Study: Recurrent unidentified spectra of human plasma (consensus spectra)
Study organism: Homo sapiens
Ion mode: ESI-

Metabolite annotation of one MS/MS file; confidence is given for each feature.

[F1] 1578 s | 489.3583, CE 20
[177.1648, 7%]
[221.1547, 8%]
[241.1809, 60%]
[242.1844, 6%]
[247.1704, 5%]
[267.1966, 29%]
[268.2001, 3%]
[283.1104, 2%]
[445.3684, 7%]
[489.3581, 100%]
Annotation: The ion is C30H49O5-.

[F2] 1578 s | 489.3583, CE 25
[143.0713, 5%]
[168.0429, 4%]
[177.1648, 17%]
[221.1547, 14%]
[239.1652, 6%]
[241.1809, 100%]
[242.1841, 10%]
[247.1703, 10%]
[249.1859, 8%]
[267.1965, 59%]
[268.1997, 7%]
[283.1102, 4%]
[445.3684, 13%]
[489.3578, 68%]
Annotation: The ion is C30H49O5-.

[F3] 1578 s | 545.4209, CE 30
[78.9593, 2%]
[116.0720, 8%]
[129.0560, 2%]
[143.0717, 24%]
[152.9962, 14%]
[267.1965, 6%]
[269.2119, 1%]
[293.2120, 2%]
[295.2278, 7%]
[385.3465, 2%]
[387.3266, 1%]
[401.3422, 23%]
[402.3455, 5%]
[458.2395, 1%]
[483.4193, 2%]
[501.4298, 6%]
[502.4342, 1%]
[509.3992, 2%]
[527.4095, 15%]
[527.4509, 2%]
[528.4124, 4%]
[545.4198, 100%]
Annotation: Likely formula C34H58O5 ([M-H]-, ion C34H57O5-).
